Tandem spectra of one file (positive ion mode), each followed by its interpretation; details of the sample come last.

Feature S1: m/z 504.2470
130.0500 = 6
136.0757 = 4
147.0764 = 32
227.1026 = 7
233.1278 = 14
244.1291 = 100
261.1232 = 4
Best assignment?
The ion is C24H34N5O7+. Class: Polypeptides. Estimated probability 1.00. Retention time: 52 s.
Fragment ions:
261.1232: C14H17N2O3+
244.1291: C10H18N3O4+
233.1278: C13H17N2O2+
227.1026: C10H15N2O4+
147.0764: C5H11N2O3+
130.0500: C5H8NO3+

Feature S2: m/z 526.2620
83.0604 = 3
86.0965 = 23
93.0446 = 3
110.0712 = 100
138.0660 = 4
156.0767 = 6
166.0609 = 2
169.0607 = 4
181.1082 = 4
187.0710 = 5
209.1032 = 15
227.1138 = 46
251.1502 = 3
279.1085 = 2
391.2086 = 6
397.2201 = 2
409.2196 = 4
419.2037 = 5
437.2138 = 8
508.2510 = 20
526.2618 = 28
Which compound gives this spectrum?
C22H36N7O8+; most likely C22H35N7O8 as [M+H]+. No structure assigned. Class: Polypeptides. Estimated probability 1.00. Retention time: 48 s.
Fragment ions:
526.2618: precursor
508.2510: C22H34N7O7+ loss of H2O
437.2138: C19H29N6O6+ loss of C3H7NO2
419.2037: C19H27N6O5+ loss of C3H9NO3
187.0710: C7H11N2O4+
169.0607: C7H9N2O3+
156.0767: C6H10N3O2+
110.0712: C5H8N3+
86.0965: C5H12N+
Chance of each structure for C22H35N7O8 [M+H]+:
CCC(C)C(NC(=O)CNC(=O)C(N)CCC(=O)O)C(=O)NC(Cc1cnc[nH]1)C(=O)NC(C)C(=O)O (in silico) 14%
CC(C)CC(NC(=O)CNC(=O)C(N)CCC(=O)O)C(=O)NC(Cc1cnc[nH]1)C(=O)NC(C)C(=O)O 8%
other 78%

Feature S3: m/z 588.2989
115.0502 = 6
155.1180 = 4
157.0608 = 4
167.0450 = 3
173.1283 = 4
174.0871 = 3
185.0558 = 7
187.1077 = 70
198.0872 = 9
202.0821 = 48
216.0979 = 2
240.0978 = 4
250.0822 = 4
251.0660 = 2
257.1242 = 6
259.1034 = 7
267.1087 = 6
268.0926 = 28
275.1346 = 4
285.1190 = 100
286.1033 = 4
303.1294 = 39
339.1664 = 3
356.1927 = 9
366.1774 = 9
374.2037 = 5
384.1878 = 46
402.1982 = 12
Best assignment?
C24H42N7O10+; most likely C24H41N7O10 as [M+H]+. No structure assigned. Class: Carboxylic acids and derivatives. Estimated probability 0.96. Retention time: 51 s.
Fragment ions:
402.1982: C16H28N5O7+ loss of C8H14N2O3
275.1346: C10H19N4O5+
202.0821: C7H12N3O4+
198.0872: C8H12N3O3+
187.1077: C8H15N2O3+
185.0558: C7H9N2O4+
157.0608: C6H9N2O3+
155.1180: C8H15N2O+
115.0502: C4H7N2O2+

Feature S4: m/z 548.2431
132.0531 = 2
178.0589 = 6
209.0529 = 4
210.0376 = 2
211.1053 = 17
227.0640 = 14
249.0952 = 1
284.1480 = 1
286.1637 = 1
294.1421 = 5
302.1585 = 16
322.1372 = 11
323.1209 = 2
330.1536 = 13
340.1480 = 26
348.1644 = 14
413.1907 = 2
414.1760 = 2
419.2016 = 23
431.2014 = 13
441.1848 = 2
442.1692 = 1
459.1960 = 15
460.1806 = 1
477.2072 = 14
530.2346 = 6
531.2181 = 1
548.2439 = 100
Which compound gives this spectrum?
C22H35N7NaO8+; most likely C22H35N7O8 as [M+Na]+. No structure assigned. Class: Polypeptides. Estimated probability 0.99. Retention time: 49 s.
Fragment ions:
548.2439: precursor
530.2346: C22H33N7NaO7+ loss of H2O
441.1848: C19H26N6NaO5+ loss of C3H9NO3
419.2016: C17H28N6NaO5+ loss of C5H7NO3
211.1053: C8H16N2NaO3+
178.0589: C6H9N3NaO2+
132.0531: C5H7N3Na+

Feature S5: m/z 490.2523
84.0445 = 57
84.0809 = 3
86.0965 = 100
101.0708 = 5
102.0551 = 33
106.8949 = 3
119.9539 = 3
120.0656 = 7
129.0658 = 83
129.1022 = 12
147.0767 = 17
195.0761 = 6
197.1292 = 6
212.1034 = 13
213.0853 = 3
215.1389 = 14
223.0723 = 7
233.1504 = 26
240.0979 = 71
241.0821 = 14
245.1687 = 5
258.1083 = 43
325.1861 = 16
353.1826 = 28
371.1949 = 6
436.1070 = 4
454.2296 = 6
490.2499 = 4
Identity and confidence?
The ion is C20H36N5O9+. This ion alone may not settle the call. Estimated probability 0.94. Retention time: 52 s.
Fragment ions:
490.2499: precursor
454.2296: C20H32N5O7+ loss of 2 H2O
258.1083: C10H16N3O5+
241.0821: C10H13N2O5+
240.0979: C10H14N3O4+
233.1504: C10H21N2O4+
223.0723: C10H11N2O4+
215.1389: C10H19N2O3+
212.1034: C9H14N3O3+
197.1292: C10H17N2O2+
195.0761: C9H11N2O3+
147.0767: C5H11N2O3+
129.1022: C6H13N2O+
129.0658: C5H9N2O2+
120.0656: C4H10NO3+
102.0551: C4H8NO2+
101.0708: C4H9N2O+
86.0965: C5H12N+
84.0445: C4H6NO+

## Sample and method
Acquired on: Q Exactive
This injection: medium: LB agar; run type: medium control
Project: Pseud Bac timecourse 2
